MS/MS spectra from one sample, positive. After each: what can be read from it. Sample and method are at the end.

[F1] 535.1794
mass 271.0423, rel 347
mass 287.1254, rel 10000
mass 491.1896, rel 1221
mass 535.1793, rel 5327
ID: Ion C24H32NaO12+, likely [M+Na]+ of C24H32O12; structure open. Estimated probability 0.99. Elutes at 577 s.
Peaks: 535.1793 C24H32NaO12+ (precursor) | 491.1896 C23H32NaO10+ (CO2 lost) | 287.1254 C15H20NaO4+

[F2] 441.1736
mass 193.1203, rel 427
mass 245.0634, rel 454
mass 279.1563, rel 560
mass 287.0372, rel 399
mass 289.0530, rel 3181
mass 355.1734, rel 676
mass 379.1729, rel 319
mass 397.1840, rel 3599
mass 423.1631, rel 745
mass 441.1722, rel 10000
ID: Ion C19H30NaO10+, likely [M+Na]+ of C19H30O10; structure open. Estimated probability 0.96. Elutes at 568 s.
Peaks: 441.1722 C19H30NaO10+ (precursor) | 423.1631 C19H28NaO9+ (H2O lost) | 397.1840 C18H30NaO8+ (CO2 lost) | 379.1729 C18H28NaO7+ (CH2O3 lost) | 355.1734 C16H28NaO7+ (C3H2O3 lost) | 289.0530 C9H14NaO9+ (C10H16O lost) | 287.0372 C9H12NaO9+ (C10H18O lost) | 279.1563 C14H24NaO4+ (C5H6O6 lost) | 245.0634 C8H14NaO7+ (C11H16O3 lost) | 193.1203 C10H18NaO2+
Candidates for C19H30O10 [M+Na]+, with the chance of each: CC(C)C1=CC(OC2OC(COC(=O)CC(=O)O)C(O)C(O)C2O)C(C)(O)CC1 0.12 | C=CC(C)(O)CCC=C(C)COC1OC(COC(=O)CC(=O)O)C(O)C(O)C1O (in silico) 0.08 | other 0.80

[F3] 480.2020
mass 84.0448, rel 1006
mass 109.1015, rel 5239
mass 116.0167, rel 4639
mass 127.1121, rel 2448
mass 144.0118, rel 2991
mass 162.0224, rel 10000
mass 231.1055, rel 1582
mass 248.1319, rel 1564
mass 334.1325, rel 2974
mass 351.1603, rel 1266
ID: Ion C19H34N3O9S+, likely [M+H]+ of C19H33N3O9S; structure open. Class: Carboxylic acids and derivatives. Estimated probability 0.97. Elutes at 607 s.
Peaks: 351.1603 C14H27N2O6S+ (C5H7NO3 lost) | 334.1325 C14H24NO6S+ (C5H10N2O3 lost) | 248.1319 C11H22NO3S+ | 231.1055 C11H19O3S+ | 162.0224 C5H8NO3S+ | 144.0118 C5H6NO2S+ | 127.1121 C8H15O+ | 116.0167 C4H6NOS+ | 109.1015 C8H13+ | 84.0448 C4H6NO+
Candidates for C19H33N3O9S [M+H]+, with the chance of each: CCCCCCC(SCC(NC(=O)CCC(N)C(=O)O)C(=O)NCC(=O)O)C(O)C(=O)O (in silico) 0.11 | NC(CCC(=O)NC(CSC(CCCCCCO)CC(=O)O)C(=O)NCC(=O)O)C(=O)O (in silico) 0.04 | other 0.85

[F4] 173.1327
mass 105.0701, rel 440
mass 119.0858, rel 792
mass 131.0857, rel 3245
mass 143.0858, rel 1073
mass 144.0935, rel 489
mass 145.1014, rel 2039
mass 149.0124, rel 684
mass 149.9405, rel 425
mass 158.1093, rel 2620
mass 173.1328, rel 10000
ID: The ion is C13H17+. Estimated probability 1.00. Elutes at 584 s.
Peaks: 173.1328 C13H17+ (precursor) | 158.1093 C12H14+• | 145.1014 C11H13+ (C2H4 lost) | 144.0935 C11H12+• | 143.0858 C11H11+ (C2H6 lost) | 131.0857 C10H11+ (C3H6 lost) | 119.0858 C9H11+ (C4H6 lost) | 105.0701 C8H9+ (C5H8 lost)
Candidates, with the chance of each: 1,1,6-Trimethyl-1,2-dihydronaphthalene, Cc1ccc2c(c1)C=CCC2(C)C as [M+H]+ 0.19 | 4,6,7-trimethyl-1,2,3,4-tetrahydronaphthalen-1-ol, Cc1cc2c(cc1C)C(O)CCC2C as [M+H-H2O]+ 0.09 | 2,2,4,7-tetramethyl-1,3-dihydroinden-1-ol, Cc1ccc(C)c2c1CC(C)(C)C2O as [M+H-H2O]+ 0.05 | other 0.67

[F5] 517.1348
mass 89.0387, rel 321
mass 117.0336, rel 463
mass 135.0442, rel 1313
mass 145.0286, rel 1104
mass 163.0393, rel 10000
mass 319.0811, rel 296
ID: Isochlorogenic acid A, O=C(C=Cc1ccc(O)c(O)c1)OC1CC(O)(C(=O)O)CC(OC(=O)C=Cc2ccc(O)c(O)c2)C1O or a close isomer (C25H24O12, [M+H]+). Class: Organooxygen compounds. Estimated probability 0.95. Elutes at 598 s.
Peaks: 163.0393 C9H7O3+ | 145.0286 C9H5O2+ | 135.0442 C8H7O2+ | 117.0336 C8H5O+
Candidates for C25H24O12 [M+H]+, with the chance of each: Isochlorogenic acid A, O=C(C=Cc1ccc(O)c(O)c1)OC1CC(O)(C(=O)O)CC(OC(=O)C=Cc2ccc(O)c(O)c2)C1O 0.42 | 3,4-di-O-caffeoylquinic acid, O=C(C=Cc1ccc(O)c(O)c1)OC1CC(O)(C(=O)O)CC(O)C1OC(=O)C=Cc1ccc(O)c(O)c1 0.17 | Cynarin, O=C(C=Cc1ccc(O)c(O)c1)OC1CC(OC(=O)C=Cc2ccc(O)c(O)c2)(C(=O)O)CC(O)C1O 0.13 | 1,4-Dicaffeoylquinic acid, O=C(C=Cc1ccc(O)c(O)c1)OC1C(O)CC(OC(=O)C=Cc2ccc(O)c(O)c2)(C(=O)O)CC1O 0.06 | other 0.22

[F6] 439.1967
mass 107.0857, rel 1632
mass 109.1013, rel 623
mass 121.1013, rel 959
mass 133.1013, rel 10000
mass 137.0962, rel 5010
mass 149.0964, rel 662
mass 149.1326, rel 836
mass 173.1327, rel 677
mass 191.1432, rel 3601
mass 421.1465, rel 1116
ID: The ion is C22H31O9+. Estimated probability 0.94. Elutes at 582 s.
Peaks: 191.1432 C13H19O+ | 173.1327 C13H17+ | 149.1326 C11H17+ | 149.0964 C10H13O+ | 137.0962 C9H13O+ | 133.1013 C10H13+ | 121.1013 C9H13+ | 109.1013 C8H13+ | 107.0857 C8H11+

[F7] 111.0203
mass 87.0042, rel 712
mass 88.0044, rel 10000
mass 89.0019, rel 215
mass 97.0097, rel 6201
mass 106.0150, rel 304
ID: No confident match or formula. Elutes at 618 s.

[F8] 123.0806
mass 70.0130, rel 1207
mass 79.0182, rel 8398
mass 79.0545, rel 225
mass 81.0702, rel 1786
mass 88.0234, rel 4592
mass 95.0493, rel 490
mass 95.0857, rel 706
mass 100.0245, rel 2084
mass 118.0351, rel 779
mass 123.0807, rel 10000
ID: Ion C8H11O+, likely [M+H]+ of C8H10O; structure open. Estimated probability 0.99. Elutes at 613 s.
Peaks: 123.0807 C8H11O+ (precursor) | 95.0857 C7H11+ (CO lost) | 95.0493 C6H7O+ (C2H4 lost) | 81.0702 C6H9+ (C2H2O lost) | 79.0182 C5H3O+ (C3H8 lost)
Candidates for C8H10O [M+H]+, with the chance of each: 4-Ethylphenol, CCc1ccc(O)cc1 0.13 | 1-Phenylethanol, CC(O)c1ccccc1 0.05 | 2-Methylbenzyl alcohol, Cc1ccccc1CO 0.04 | 2,6-Xylenol, Cc1cccc(C)c1O 0.03 | other 0.75

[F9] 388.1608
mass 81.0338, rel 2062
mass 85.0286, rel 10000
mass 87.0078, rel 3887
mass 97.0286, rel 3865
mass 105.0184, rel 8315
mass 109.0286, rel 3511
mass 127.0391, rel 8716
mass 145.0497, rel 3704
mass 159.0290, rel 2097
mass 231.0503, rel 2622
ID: Ion C17H26NO9+, likely [M+NH4]+ of C17H22O9; structure open. Estimated probability 0.99. Elutes at 575 s.
Peaks: 231.0503 C9H11O7+ (C8H15NO2 lost) | 159.0290 C6H7O5+ | 145.0497 C6H9O4+ | 127.0391 C6H7O3+ | 109.0286 C6H5O2+ | 105.0184 C3H5O4+ | 97.0286 C5H5O2+ | 87.0078 C3H3O3+ | 85.0286 C4H5O2+ | 81.0338 C5H5O+
Candidates for C17H22O9 [M+NH4]+, with the chance of each: O=C(O)CC(=O)OCC1OC(OCCc2ccccc2)C(O)C(O)C1O (in silico) 0.15 | other 0.85

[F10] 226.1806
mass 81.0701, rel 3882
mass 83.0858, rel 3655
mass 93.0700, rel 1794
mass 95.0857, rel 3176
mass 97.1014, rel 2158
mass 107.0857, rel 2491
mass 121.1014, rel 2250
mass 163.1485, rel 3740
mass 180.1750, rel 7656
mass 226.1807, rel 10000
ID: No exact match. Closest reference: Brassylic acid, O=C(O)CCCCCCCCCCCC(=O)O ([M+H-H2O]+ 227.1642), shifted by -0.9840 (+HN -O). That gives C13H24NO2+. Probably O replaced by NH (such as acid to amide); the site is not known. The scaffold is a hypothesis. Elutes at 598 s.
Peaks: 226.1807 C13H24NO2+ (precursor) | 180.1750 C12H22N+ (CH2O2 lost) | 163.1485 C12H19+ (CH5NO2 lost) | 121.1014 C9H13+ (C4H11NO2 lost) | 107.0857 C8H11+ (C5H13NO2 lost) | 97.1014 C7H13+ (C6H11NO2 lost) | 95.0857 C7H11+ (C6H13NO2 lost) | 93.0700 C7H9+ (C6H15NO2 lost) | 83.0858 C6H11+ (C7H13NO2 lost) | 81.0701 C6H9+ (C7H15NO2 lost)

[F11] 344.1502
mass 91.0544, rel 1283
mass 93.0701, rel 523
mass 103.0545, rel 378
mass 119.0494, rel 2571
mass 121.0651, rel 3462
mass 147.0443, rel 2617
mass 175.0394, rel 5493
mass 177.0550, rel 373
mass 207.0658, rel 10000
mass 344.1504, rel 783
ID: C19H21NO5, seen as [M+H]+. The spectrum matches N-trans-Sinapoyltyramine, COc1cc(C=CC(=O)NCCc2ccc(O)cc2)cc(OC)c1O (MSI level 2). Elutes at 559 s.
Peaks: 344.1504 C19H22NO5+ (precursor) | 207.0658 C11H11O4+ (C8H11NO lost) | 175.0394 C10H7O3+ (C9H15NO2 lost) | 147.0443 C9H7O2+ coumaroyl acylium | 121.0651 C8H9O+ | 119.0494 C8H7O+ | 103.0545 C8H7+ | 93.0701 C7H9+ | 91.0544 C7H7+ benzyl/tropylium

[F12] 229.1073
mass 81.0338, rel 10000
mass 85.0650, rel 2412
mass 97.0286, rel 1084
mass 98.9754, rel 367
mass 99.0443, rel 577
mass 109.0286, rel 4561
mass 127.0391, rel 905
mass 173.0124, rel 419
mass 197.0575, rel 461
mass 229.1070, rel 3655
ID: The ion is C11H17O5+. Estimated probability 1.00. Elutes at 567 s.
Peaks: 229.1070 C11H17O5+ (precursor) | 127.0391 C6H7O3+ (C5H10O2 lost) | 109.0286 C6H5O2+ (C5H12O3 lost) | 99.0443 C5H7O2+ (C6H10O3 lost) | 97.0286 C5H5O2+ (C6H12O3 lost) | 85.0650 C5H9O+ (C6H8O4 lost) | 81.0338 C5H5O+ (C6H12O4 lost)

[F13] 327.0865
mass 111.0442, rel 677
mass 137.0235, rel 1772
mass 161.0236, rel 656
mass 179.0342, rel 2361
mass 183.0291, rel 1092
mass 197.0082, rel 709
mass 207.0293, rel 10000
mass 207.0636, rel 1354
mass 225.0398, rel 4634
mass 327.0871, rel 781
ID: The ion is C18H15O6+. Estimated probability 0.99. Elutes at 569 s.
Peaks: 327.0871 C18H15O6+ (precursor) | 225.0398 C10H9O6+ (C8H6 lost) | 207.0293 C10H7O5+ (C8H8O lost) | 197.0082 C8H5O6+ (C10H10 lost) | 183.0291 C8H7O5+ (C10H8O lost) | 179.0342 C9H7O4+ (C9H8O2 lost) | 161.0236 C9H5O3+ (C9H10O3 lost) | 137.0235 C7H5O3+ (C11H10O3 lost) | 111.0442 C6H7O2+

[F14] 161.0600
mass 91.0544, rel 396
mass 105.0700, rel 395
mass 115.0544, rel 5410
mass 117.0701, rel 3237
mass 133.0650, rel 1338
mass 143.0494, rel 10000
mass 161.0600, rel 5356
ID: Ion C10H9O2+, likely [M+H]+ of C10H8O2; structure open. Estimated probability 0.88. Elutes at 604 s.
Peaks: 161.0600 C10H9O2+ (precursor) | 143.0494 C10H7O+ (H2O lost) | 133.0650 C9H9O+ (CO lost) | 117.0701 C9H9+ (CO2 lost) | 115.0544 C9H7+ (CH2O2 lost)

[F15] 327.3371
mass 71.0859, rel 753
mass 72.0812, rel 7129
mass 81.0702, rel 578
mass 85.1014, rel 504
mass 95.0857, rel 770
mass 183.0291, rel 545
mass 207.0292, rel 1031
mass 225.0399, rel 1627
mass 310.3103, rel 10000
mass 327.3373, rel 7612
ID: Level 3: C20H42N2O | [M+H]+ | palmitoylputrescine or isomer | CCCCCCCCCCCCCCCC(=O)NCCCCN Branching and double-bond position are not determined by this spectrum. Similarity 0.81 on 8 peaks. Elutes at 622 s.
Peaks: 327.3373 C20H43N2O+ (precursor) | 310.3103 C20H40NO+ (NH3 lost) | 95.0857 C7H11+ | 85.1014 C6H13+ | 81.0702 C6H9+ | 72.0812 C4H10N+ | 71.0859 C5H11+

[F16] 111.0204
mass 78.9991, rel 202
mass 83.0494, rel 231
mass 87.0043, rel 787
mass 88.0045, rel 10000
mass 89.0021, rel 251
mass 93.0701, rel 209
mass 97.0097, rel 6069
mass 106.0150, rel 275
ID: Unknown. Elutes at 609 s.

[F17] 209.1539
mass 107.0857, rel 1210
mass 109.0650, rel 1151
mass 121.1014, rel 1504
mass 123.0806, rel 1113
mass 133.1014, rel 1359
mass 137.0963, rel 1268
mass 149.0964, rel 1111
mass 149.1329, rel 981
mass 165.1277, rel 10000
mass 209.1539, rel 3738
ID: The ion is C13H21O2+. Estimated probability 1.00. Elutes at 577 s.
Peaks: 209.1539 C13H21O2+ (precursor) | 165.1277 C11H17O+ (C2H4O lost) | 149.1329 C11H17+ (C2H4O2 lost) | 149.0964 C10H13O+ (C3H8O lost) | 137.0963 C9H13O+ (C4H8O lost) | 133.1014 C10H13+ (C3H8O2 lost) | 123.0806 C8H11O+ (C5H10O lost) | 121.1014 C9H13+ (C4H8O2 lost) | 109.0650 C7H9O+ (C6H12O lost) | 107.0857 C8H11+ (C5H10O2 lost)

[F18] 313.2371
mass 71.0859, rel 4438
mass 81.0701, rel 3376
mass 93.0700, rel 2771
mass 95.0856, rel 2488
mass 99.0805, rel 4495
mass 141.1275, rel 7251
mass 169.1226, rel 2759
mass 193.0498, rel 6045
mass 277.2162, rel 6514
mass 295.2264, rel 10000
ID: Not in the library, but it fragments like FA 18:2;O offset by +15.9949 = +O. Ion C18H33O4+, neutral C18H32O4. The link is tentative. Elutes at 578 s.
Peaks: 295.2264 C18H31O3+ (H2O lost) | 277.2162 C18H29O2+ (2 H2O lost) | 169.1226 C10H17O2+ (C8H16O2 lost) | 99.0805 C6H11O+ | 95.0856 C7H11+ | 93.0700 C7H9+ | 81.0701 C6H9+ | 71.0859 C5H11+

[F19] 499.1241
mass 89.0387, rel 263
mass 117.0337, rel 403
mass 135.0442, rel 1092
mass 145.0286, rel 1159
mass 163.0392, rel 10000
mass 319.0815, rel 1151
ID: Putatively Isochlorogenic acid A (C25H24O12, [M+H-H2O]+): O=C(C=Cc1ccc(O)c(O)c1)OC1CC(O)(C(=O)O)CC(OC(=O)C=Cc2ccc(O)c(O)c2)C1O The isomer Cynarin (O=C(C=Cc1ccc(O)c(O)c1)OC1CC(OC(=O)C=Cc2ccc(O)c(O)c2)(C(=O)O)CC(O)C1O) fits about as well. Elutes at 574 s.
Peaks: 319.0815 C16H15O7+ (C9H8O4 lost) | 163.0392 C9H7O3+ | 145.0286 C9H5O2+ | 135.0442 C8H7O2+ | 117.0337 C8H5O+ | 89.0387 C7H5+

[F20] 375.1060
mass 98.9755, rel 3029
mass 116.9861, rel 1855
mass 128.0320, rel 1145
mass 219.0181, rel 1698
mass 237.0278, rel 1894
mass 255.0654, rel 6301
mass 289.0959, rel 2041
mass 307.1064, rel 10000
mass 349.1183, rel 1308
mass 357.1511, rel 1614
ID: Unassigned. Elutes at 565 s.

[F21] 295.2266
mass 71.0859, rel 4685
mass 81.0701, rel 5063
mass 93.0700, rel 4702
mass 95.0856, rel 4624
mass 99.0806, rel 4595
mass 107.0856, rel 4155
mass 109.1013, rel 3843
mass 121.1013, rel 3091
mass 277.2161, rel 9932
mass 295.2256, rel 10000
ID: The ion is C18H31O3+. Estimated probability 1.00. Elutes at 579 s.
Peaks: 295.2256 C18H31O3+ (precursor) | 277.2161 C18H29O2+ (H2O lost) | 121.1013 C9H13+ (C9H18O3 lost) | 109.1013 C8H13+ (C10H18O3 lost) | 107.0856 C8H11+ (C10H20O3 lost) | 99.0806 C6H11O+ (C12H20O2 lost) | 95.0856 C7H11+ | 93.0700 C7H9+ | 81.0701 C6H9+ | 71.0859 C5H11+

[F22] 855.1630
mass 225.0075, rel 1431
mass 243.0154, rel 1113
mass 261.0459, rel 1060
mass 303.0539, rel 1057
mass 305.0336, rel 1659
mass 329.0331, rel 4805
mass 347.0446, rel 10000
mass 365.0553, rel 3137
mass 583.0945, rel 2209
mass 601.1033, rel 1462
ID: Unknown. Elutes at 590 s.

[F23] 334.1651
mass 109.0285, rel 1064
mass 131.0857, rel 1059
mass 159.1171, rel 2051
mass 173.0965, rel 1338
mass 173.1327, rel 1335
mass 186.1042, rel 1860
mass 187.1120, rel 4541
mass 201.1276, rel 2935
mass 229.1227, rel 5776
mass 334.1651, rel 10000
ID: The ion is C18H24NO5+. Estimated probability 1.00. Elutes at 567 s.
Peaks: 334.1651 C18H24NO5+ (precursor) | 229.1227 C15H17O2+ (C3H7NO3 lost) | 201.1276 C14H17O+ (C4H7NO4 lost) | 187.1120 C13H15O+ (C5H9NO4 lost) | 186.1042 C13H14O+• | 173.1327 C13H17+ (C5H7NO5 lost) | 173.0965 C12H13O+ (C6H11NO4 lost) | 159.1171 C12H15+ (C6H9NO5 lost) | 131.0857 C10H11+ | 109.0285 C6H5O2+

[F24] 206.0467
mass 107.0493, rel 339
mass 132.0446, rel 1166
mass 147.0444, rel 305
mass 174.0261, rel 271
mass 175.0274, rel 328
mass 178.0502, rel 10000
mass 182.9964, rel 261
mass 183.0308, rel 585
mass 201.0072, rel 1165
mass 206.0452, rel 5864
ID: Not annotated. Elutes at 590 s.

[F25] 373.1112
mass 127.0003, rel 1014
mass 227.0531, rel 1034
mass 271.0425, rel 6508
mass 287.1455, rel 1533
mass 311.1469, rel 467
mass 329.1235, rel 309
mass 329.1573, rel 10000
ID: Unknown. Elutes at 591 s.

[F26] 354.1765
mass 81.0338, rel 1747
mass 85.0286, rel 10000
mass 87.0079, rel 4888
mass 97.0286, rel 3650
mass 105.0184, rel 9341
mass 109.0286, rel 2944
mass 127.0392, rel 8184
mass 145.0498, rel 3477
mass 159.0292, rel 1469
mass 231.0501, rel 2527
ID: Ion C14H28NO9+, likely [M+NH4]+ of C14H24O9; structure open. Estimated probability 1.00. Elutes at 565 s.
Peaks: 159.0292 C6H7O5+ (C8H21NO4 lost) | 145.0498 C6H9O4+ | 127.0392 C6H7O3+ | 109.0286 C6H5O2+ | 105.0184 C3H5O4+ | 97.0286 C5H5O2+ | 87.0079 C3H3O3+ | 85.0286 C4H5O2+ | 81.0338 C5H5O+
Candidates for C14H24O9 [M+NH4]+, with the chance of each: CC(C)CCOC1OC(COC(=O)CC(=O)O)C(O)C(O)C1O (in silico) 0.07 | CCCCCOC1OC(COC(=O)CC(=O)O)C(O)C(O)C1O (in silico) 0.05 | other 0.88

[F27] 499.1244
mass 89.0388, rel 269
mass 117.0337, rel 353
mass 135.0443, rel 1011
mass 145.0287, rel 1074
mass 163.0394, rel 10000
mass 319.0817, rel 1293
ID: [M+H-H2O]+ of Isochlorogenic acid A (C25H24O12); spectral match. O=C(C=Cc1ccc(O)c(O)c1)OC1CC(O)(C(=O)O)CC(OC(=O)C=Cc2ccc(O)c(O)c2)C1O The spectrum does not separate it from Cynarin (O=C(C=Cc1ccc(O)c(O)c1)OC1CC(OC(=O)C=Cc2ccc(O)c(O)c2)(C(=O)O)CC(O)C1O). Elutes at 606 s.
Peaks: 319.0817 C16H15O7+ (C9H8O4 lost) | 163.0394 C9H7O3+ | 145.0287 C9H5O2+ | 135.0443 C8H7O2+ | 117.0337 C8H5O+ | 89.0388 C7H5+

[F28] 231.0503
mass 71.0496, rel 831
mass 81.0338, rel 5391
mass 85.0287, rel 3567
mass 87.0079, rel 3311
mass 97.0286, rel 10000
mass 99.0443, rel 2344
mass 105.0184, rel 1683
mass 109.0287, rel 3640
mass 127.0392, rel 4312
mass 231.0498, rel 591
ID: The ion is C9H11O7+. Estimated probability 0.99. Elutes at 558 s.
Peaks: 231.0498 C9H11O7+ (precursor) | 127.0392 C6H7O3+ (C3H4O4 lost) | 109.0287 C6H5O2+ (C3H6O5 lost) | 105.0184 C3H5O4+ (C6H6O3 lost) | 99.0443 C5H7O2+ (C4H4O5 lost) | 97.0286 C5H5O2+ (C4H6O5 lost) | 87.0079 C3H3O3+ (C6H8O4 lost) | 85.0287 C4H5O2+ (C5H6O5 lost) | 81.0338 C5H5O+ (C4H6O6 lost) | 71.0496 C4H7O+ (C5H4O6 lost)

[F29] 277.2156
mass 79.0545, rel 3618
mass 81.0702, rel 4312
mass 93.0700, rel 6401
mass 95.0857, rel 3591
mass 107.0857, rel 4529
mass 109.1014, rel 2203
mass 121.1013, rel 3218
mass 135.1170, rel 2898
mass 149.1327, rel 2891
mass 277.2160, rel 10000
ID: The ion is C18H29O2+. Estimated probability 1.00. Elutes at 596 s.
Peaks: 277.2160 C18H29O2+ (precursor) | 149.1327 C11H17+ (C7H12O2 lost) | 135.1170 C10H15+ (C8H14O2 lost) | 121.1013 C9H13+ (C9H16O2 lost) | 109.1014 C8H13+ (C10H16O2 lost) | 107.0857 C8H11+ (C10H18O2 lost) | 95.0857 C7H11+ (C11H18O2 lost) | 93.0700 C7H9+ (C11H20O2 lost) | 81.0702 C6H9+ (C12H20O2 lost) | 79.0545 C6H7+ (C12H22O2 lost)

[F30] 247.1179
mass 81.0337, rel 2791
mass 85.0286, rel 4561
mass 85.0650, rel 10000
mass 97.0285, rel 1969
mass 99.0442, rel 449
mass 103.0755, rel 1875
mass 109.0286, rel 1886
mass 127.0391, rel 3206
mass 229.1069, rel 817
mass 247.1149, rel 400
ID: The ion is C11H19O6+. Estimated probability 1.00. Elutes at 566 s.
Peaks: 229.1069 C11H17O5+ (H2O lost) | 127.0391 C6H7O3+ (C5H12O3 lost) | 109.0286 C6H5O2+ (C5H14O4 lost) | 103.0755 C5H11O2+ (C6H8O4 lost) | 99.0442 C5H7O2+ (C6H12O4 lost) | 97.0285 C5H5O2+ (C6H14O4 lost) | 85.0650 C5H9O+ (C6H10O5 lost) | 85.0286 C4H5O2+ (C7H14O4 lost) | 81.0337 C5H5O+ (C6H14O5 lost)

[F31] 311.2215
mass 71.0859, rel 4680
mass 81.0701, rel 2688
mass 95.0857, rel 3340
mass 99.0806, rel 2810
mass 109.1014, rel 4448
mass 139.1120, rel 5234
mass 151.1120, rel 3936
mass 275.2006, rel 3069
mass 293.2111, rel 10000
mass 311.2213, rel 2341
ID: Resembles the [M+H]+ spectrum of FA 18:3;O (m/z 295.2268); the precursor differs by +O. So [M+H]+ of C18H30O4. The formula is firmer than the structure. Elutes at 615 s.
Peaks: 311.2213 C18H31O4+ (precursor) | 293.2111 C18H29O3+ (H2O lost) | 151.1120 C10H15O+ (C8H16O3 lost) | 139.1120 C9H15O+ (C9H16O3 lost) | 109.1014 C8H13+ | 99.0806 C6H11O+ | 95.0857 C7H11+ | 81.0701 C6H9+ | 71.0859 C5H11+

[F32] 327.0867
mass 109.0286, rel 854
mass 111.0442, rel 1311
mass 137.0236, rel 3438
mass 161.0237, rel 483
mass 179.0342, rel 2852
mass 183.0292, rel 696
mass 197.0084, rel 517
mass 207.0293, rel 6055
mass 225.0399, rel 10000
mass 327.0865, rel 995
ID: The ion is C18H15O6+. Estimated probability 0.99. Elutes at 602 s.
Peaks: 327.0865 C18H15O6+ (precursor) | 225.0399 C10H9O6+ (C8H6 lost) | 207.0293 C10H7O5+ (C8H8O lost) | 197.0084 C8H5O6+ (C10H10 lost) | 183.0292 C8H7O5+ (C10H8O lost) | 179.0342 C9H7O4+ (C9H8O2 lost) | 161.0237 C9H5O3+ (C9H10O3 lost) | 137.0236 C7H5O3+ (C11H10O3 lost) | 111.0442 C6H7O2+ | 109.0286 C6H5O2+

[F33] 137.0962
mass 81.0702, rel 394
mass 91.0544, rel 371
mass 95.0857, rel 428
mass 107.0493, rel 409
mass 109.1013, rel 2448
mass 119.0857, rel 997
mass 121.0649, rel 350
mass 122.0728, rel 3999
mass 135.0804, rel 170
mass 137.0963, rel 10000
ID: The ion is C9H13O+. Estimated probability 1.00. Elutes at 583 s.
Peaks: 137.0963 C9H13O+ (precursor) | 122.0728 C8H10O+• | 121.0649 C8H9O+ (CH4 lost) | 119.0857 C9H11+ (H2O lost) | 109.1013 C8H13+ (CO lost) | 107.0493 C7H7O+ (C2H6 lost) | 95.0857 C7H11+ (C2H2O lost) | 91.0544 C7H7+ (C2H6O lost) | 81.0702 C6H9+ (C3H4O lost)

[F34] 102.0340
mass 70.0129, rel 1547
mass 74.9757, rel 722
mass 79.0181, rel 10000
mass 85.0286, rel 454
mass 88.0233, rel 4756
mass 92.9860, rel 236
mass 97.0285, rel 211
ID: No annotation. Elutes at 586 s.

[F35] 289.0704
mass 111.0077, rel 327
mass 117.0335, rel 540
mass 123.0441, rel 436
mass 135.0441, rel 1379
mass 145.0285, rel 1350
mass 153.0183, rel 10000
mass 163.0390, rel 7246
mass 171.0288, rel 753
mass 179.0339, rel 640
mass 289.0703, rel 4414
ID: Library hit: Eriodictyol; C15H12O6; [M+H]+; O=C1CC(c2ccc(O)c(O)c2)Oc2cc(O)cc(O)c21. The isomer O=C1c2cc(O)cc(O)c2OCC1c1ccc(O)c(O)c1 fits about as well. Elutes at 567 s.
Peaks: 289.0703 C15H13O6+ (precursor) | 179.0339 C9H7O4+ (C6H6O2 lost) | 171.0288 C7H7O5+ (C8H6O lost) | 163.0390 C9H7O3+ (C6H6O3 lost) | 153.0183 C7H5O4+ (C8H8O2 lost) | 145.0285 C9H5O2+ (C6H8O4 lost) | 135.0441 C8H7O2+ (C7H6O4 lost) | 123.0441 C7H7O2+ (C8H6O4 lost) | 117.0335 C8H5O+ (C7H8O5 lost) | 111.0077 C5H3O3+ (C10H10O3 lost)

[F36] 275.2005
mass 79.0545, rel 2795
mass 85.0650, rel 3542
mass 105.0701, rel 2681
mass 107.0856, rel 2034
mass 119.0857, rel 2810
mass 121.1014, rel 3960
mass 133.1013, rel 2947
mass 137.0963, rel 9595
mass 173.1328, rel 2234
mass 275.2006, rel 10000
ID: The ion is C18H27O2+. Estimated probability 1.00. Elutes at 581 s.
Peaks: 275.2006 C18H27O2+ (precursor) | 173.1328 C13H17+ (C5H10O2 lost) | 137.0963 C9H13O+ (C9H14O lost) | 133.1013 C10H13+ (C8H14O2 lost) | 121.1014 C9H13+ (C9H14O2 lost) | 119.0857 C9H11+ (C9H16O2 lost) | 107.0856 C8H11+ (C10H16O2 lost) | 105.0701 C8H9+ (C10H18O2 lost) | 85.0650 C5H9O+ (C13H18O lost) | 79.0545 C6H7+ (C12H20O2 lost)

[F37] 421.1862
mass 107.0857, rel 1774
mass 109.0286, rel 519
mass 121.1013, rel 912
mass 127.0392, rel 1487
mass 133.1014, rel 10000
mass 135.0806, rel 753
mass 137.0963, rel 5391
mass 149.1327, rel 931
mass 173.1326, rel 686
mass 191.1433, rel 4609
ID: The ion is C22H29O8+. Estimated probability 0.93. Elutes at 583 s.
Peaks: 191.1433 C13H19O+ | 173.1326 C13H17+ | 149.1327 C11H17+ | 137.0963 C9H13O+ | 135.0806 C9H11O+ | 133.1014 C10H13+ | 127.0392 C6H7O3+ | 121.1013 C9H13+ | 109.0286 C6H5O2+ | 107.0857 C8H11+

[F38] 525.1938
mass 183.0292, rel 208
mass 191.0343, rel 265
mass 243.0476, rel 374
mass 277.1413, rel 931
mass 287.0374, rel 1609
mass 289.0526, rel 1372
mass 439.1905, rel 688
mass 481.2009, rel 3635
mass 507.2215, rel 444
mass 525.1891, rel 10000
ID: Not annotated. Elutes at 592 s.

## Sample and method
Study organism: Solanum lycopersicum
Mass spectrometer: Q Exactive
Preparation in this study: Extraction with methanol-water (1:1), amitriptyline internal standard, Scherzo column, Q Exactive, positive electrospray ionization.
Extract: methanol-water (1:1)
Method: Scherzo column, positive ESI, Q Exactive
Dataset: Tomato Endophyte Positive Mode
